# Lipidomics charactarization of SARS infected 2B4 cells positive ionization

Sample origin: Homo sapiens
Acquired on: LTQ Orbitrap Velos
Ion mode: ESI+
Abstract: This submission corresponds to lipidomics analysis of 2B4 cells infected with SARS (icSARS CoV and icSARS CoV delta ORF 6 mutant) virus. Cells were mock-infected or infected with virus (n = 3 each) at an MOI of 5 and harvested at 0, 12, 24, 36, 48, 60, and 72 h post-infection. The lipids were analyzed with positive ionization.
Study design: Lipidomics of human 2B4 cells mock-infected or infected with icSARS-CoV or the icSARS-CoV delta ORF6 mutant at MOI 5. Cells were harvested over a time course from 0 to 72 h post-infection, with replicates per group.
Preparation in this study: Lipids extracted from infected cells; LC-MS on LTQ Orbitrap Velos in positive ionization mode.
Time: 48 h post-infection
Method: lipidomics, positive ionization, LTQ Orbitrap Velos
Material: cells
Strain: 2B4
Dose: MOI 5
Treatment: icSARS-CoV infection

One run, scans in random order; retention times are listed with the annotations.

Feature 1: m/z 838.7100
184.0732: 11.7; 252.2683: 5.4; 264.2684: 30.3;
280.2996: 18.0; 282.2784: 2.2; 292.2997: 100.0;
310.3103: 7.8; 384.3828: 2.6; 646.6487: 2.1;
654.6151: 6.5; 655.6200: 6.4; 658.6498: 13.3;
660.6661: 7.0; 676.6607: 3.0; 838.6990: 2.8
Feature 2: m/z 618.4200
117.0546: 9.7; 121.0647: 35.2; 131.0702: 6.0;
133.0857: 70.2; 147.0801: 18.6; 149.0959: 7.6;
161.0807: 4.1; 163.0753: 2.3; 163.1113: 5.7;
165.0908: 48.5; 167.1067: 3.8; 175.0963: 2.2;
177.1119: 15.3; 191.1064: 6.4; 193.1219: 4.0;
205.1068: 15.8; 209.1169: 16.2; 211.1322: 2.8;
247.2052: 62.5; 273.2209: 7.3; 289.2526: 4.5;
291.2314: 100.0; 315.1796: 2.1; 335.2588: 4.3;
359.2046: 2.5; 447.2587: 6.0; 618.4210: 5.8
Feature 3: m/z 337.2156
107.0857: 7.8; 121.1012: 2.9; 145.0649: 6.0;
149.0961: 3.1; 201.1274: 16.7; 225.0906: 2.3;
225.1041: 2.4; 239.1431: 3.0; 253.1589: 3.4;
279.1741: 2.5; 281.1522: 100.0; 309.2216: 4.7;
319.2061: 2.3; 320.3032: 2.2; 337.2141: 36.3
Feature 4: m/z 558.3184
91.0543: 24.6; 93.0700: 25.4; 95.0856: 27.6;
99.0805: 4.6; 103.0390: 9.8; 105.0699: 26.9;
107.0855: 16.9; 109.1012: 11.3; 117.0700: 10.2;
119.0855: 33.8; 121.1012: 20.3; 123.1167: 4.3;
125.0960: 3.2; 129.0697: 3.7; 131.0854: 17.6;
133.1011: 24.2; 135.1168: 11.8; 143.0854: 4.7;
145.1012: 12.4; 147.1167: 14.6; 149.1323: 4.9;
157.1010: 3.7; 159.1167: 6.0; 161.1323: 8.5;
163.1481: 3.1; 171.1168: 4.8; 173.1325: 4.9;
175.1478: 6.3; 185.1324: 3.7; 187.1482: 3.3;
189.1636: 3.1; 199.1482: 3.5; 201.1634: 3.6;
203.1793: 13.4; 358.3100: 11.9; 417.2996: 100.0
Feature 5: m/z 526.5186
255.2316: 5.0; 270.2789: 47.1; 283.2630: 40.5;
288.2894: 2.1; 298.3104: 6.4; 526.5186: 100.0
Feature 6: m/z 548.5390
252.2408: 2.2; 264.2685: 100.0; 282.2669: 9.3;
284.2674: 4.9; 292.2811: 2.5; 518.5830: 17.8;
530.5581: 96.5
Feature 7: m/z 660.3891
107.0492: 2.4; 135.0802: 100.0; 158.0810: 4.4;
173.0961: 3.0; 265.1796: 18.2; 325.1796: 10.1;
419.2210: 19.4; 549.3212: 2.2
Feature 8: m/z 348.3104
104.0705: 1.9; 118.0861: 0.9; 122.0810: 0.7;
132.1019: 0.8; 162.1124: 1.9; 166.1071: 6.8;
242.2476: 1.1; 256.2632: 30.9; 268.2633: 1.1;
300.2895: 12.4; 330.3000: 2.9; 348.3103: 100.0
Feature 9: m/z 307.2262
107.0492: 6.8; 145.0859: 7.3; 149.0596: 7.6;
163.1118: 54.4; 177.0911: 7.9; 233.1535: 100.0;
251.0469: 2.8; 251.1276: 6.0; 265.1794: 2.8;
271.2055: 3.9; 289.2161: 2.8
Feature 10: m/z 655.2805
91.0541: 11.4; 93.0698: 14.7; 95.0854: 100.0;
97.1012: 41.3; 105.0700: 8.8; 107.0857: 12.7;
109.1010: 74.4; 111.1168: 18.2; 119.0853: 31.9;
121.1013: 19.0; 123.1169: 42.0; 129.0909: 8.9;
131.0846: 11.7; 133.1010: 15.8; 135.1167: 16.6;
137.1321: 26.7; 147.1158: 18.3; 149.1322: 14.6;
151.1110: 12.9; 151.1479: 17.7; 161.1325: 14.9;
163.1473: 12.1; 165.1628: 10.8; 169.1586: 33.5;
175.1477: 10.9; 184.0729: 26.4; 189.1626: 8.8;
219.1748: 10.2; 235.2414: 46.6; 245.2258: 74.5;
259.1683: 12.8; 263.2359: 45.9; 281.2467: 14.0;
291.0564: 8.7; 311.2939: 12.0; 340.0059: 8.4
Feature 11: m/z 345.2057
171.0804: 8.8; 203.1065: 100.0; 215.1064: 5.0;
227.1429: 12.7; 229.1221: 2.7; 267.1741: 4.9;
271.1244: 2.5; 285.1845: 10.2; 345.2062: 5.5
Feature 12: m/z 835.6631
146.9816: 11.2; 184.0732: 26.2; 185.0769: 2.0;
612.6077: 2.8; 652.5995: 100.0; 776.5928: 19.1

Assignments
1 (838.7100): Level 3: HexCer 44:2;O2 | C50H95NO8 | [M+H]+. Eluted at 3588 s.
Fragment ions: m/z 660.6661 C44H86NO2+ | m/z 658.6498 C44H84NO2+ | m/z 655.6200 C41H83O5+ | m/z 310.3103 C20H40NO+ | m/z 292.2997 C20H38N+ | m/z 280.2996 C19H38N+ | m/z 264.2684 C18H34N+ | m/z 252.2683 C17H34N+
2 (618.4200): C32H60NO10+; most likely C32H56O10 as [M+NH4]+. No structure assigned. Class: Benzene and substituted derivatives. Estimated probability 0.92. Eluted at 950 s.
Fragment ions: m/z 618.4210 precursor | m/z 447.2587 C22H39O9+ | m/z 335.2588 C21H35O3+ | m/z 291.2314 C19H31O2+ | m/z 289.2526 C20H33O+ | m/z 273.2209 C19H29O+ | m/z 247.2052 C17H27O+ | m/z 209.1169 C12H17O3+ | m/z 205.1068 C9H17O5+ | m/z 191.1064 C12H15O2+ | m/z 177.1119 C8H17O4+ | m/z 165.0908 C10H13O2+ | m/z 163.1113 C11H15O+ | m/z 161.0807 C7H13O4+ | m/z 149.0959 C10H13O+ | m/z 147.0801 C10H11O+ | m/z 133.0857 C6H13O3+ | m/z 131.0702 C6H11O3+ | m/z 121.0647 C8H9O+ | m/z 117.0546 C5H9O3+
Candidates for C32H56O10 [M+NH4]+, with the chance of each: CCCCCCCCCc1ccc(OCCOCCOCCOCCOCCOCCOCCOCCC(=O)O)cc1 0.48 | CCCCCCCCCc1ccc(OCCOCCOCCOCCOCCOCCOCCOCC(=O)OC)cc1 0.06 | other 0.46
3 (337.2156): Ion formula probably C23H29O2+. Another ion of the same compound would help confirm this. Eluted at 1074 s.
Fragment ions: m/z 337.2141 precursor | m/z 309.2216 C22H29O+ loss of CO | m/z 281.1522 C19H21O2+ loss of C4H8 | m/z 201.1274 C14H17O+ | m/z 145.0649 C10H9O+ | m/z 107.0857 C8H11+
4 (558.3184): Ion formula probably C28H49NO8P+. Eluted at 1112 s.
Fragment ions: m/z 417.2996 C26H41O4+ | m/z 358.3100 C24H40NO+ | m/z 203.1793 C15H23+ | m/z 175.1478 C13H19+ | m/z 173.1325 C13H17+ | m/z 171.1168 C13H15+ | m/z 161.1323 C12H17+ | m/z 159.1167 C12H15+ | m/z 149.1323 C11H17+ | m/z 147.1167 C11H15+ | m/z 145.1012 C11H13+ | m/z 143.0854 C11H11+ | m/z 135.1168 C10H15+ | m/z 133.1011 C10H13+ | m/z 131.0854 C10H11+ | m/z 123.1167 C9H15+ | m/z 121.1012 C9H13+ | m/z 119.0855 C9H11+ | m/z 117.0700 C9H9+ | m/z 109.1012 C8H13+ | m/z 107.0855 C8H11+ | m/z 105.0699 C8H9+ | m/z 103.0390 C4H7O3+ | m/z 99.0805 C6H11O+ | m/z 95.0856 C7H11+ | m/z 93.0700 C7H9+ | m/z 91.0543 C7H7+
5 (526.5186): Composition C33H68NO3+; not identified further. Estimated probability 0.99. Eluted at 3154 s.
Fragment ions: m/z 526.5186 precursor | m/z 298.3104 C19H40NO+ | m/z 288.2894 C17H38NO2+ | m/z 283.2630 C18H35O2+ | m/z 270.2789 C17H36NO+ | m/z 255.2316 C16H31O2+
6 (548.5390): [M+H-H2O]+ of Cer 18:1;O2/18:0, C36H71NO3 (rule-based lipid annotation). Double-bond positions are not determined. Eluted at 3033 s.
Fragment ions: m/z 264.2685 C18H34N+
7 (660.3891): C40H54NO7+; most likely C40H50O7 as [M+NH4]+. No structure assigned. Class: Benzene and substituted derivatives. Estimated probability 0.99. Eluted at 931 s.
Fragment ions: m/z 419.2210 C27H31O4+ | m/z 325.1796 C21H25O3+ | m/z 265.1796 C16H25O3+ | m/z 158.0810 C7H12NO3+ | m/z 135.0802 C9H11O+
Candidates for C40H50O7 [M+NH4]+, with the chance of each: CCCCOCC(O)COc1ccc(C(C)(C)c2ccc(OCC(O)COc3ccc(C(C)(C)c4ccc(O)cc4)cc3)cc2)cc1 (in silico) 0.17 | CC(C)COCC(O)COc1ccc(C(C)(C)c2ccc(OCC(O)COc3ccc(C(C)(C)c4ccc(O)cc4)cc3)cc2)cc1 (in silico) 0.03 | other 0.80
8 (348.3104): C19H42NO4+; most likely C19H41NO4 as [M+H]+. No structure assigned. Class: Organonitrogen compounds. Eluted at 769 s.
Fragment ions: m/z 348.3103 precursor | m/z 330.3000 C19H40NO3+ loss of H2O | m/z 300.2895 C18H38NO2+ loss of CH4O2 | m/z 256.2632 C16H34NO+ loss of C3H8O3 | m/z 166.1071 C6H16NO4+ | m/z 162.1124 C7H16NO3+ | m/z 104.0705 C4H10NO2+
Candidates for C19H41NO4 [M+H]+, with the chance of each: CCCCCCCCCCCCC[N+]([O-])(CCO)CCOCCO (in silico) 0.20 | other 0.80
9 (307.2262): Composition C19H31O3+; not identified further. Eluted at 719 s.
Fragment ions: m/z 233.1535 C15H21O2+ loss of C4H10O | m/z 177.0911 C11H13O2+ | m/z 163.1118 C11H15O+ | m/z 149.0596 C9H9O2+ | m/z 145.0859 C7H13O3+ | m/z 107.0492 C7H7O+
10 (655.2805): Formula C28H46O17 ([M+H]+), rings plus double bonds: 6. No structure assigned. Eluted at 1497 s.
Fragment ions: m/z 311.2939 C20H39O2+ | m/z 291.0564 C7H15O12+ | m/z 281.2467 C18H33O2+ | m/z 263.2359 C18H31O+ | m/z 259.1683 C17H23O2+ | m/z 245.2258 C18H29+ | m/z 235.2414 C17H31+ | m/z 219.1748 C15H23O+ | m/z 184.0729 C9H12O4+• | m/z 175.1477 C13H19+ | m/z 169.1586 C11H21O+ | m/z 165.1628 C12H21+ | m/z 163.1473 C12H19+ | m/z 161.1325 C12H17+ | m/z 151.1479 C11H19+ | m/z 151.1110 C10H15O+ | m/z 149.1322 C11H17+ | m/z 147.1158 C11H15+ | m/z 137.1321 C10H17+ | m/z 135.1167 C10H15+ | m/z 133.1010 C10H13+ | m/z 131.0846 C10H11+ | m/z 129.0909 C7H13O2+ | m/z 123.1169 C9H15+ | m/z 121.1013 C9H13+ | m/z 119.0853 C9H11+ | m/z 111.1168 C8H15+ | m/z 109.1010 C8H13+ | m/z 107.0857 C8H11+ | m/z 105.0700 C8H9+ | m/z 97.1012 C7H13+ | m/z 95.0854 C7H11+ | m/z 93.0698 C7H9+ | m/z 91.0541 C7H7+
11 (345.2057): C21H29O4+; most likely C21H28O4 as [M+H]+. No structure assigned. Class: Prenol lipids. Eluted at 615 s.
Fragment ions: m/z 345.2062 precursor | m/z 285.1845 C19H25O2+ loss of C2H4O2 | m/z 267.1741 C19H23O+ loss of C2H6O3 | m/z 227.1429 C16H19O+ | m/z 215.1064 C14H15O2+ | m/z 203.1065 C13H15O2+ | m/z 171.0804 C12H11O+
Candidates for C21H28O4 [M+H]+, with the chance of each: Methyl 15-hydroxy-7-oxodehydroabietate, COC(=O)C1(C)CCCC2(C)c3ccc(C(C)(C)O)cc3C(=O)CC12 0.38 | COC(=O)C1(C)CCCC2(C)c3cc(OC)c(C(C)=O)cc3CCC12 0.27 | COC(=O)C1(C)CCCC2(C)c3cc(O)c(C(C)C)cc3C(=O)CC12 0.05 | other 0.30
12 (835.6631): C47H93N2NaO6P+; most likely C47H93N2O6P as [M+Na]+. No structure assigned. Class: Sphingolipids. Estimated probability 0.96. Eluted at 3206 s.
Fragment ions: m/z 776.5928 C44H84NNaO6P+ loss of C3H9N | m/z 146.9816 C2H5NaO4P+
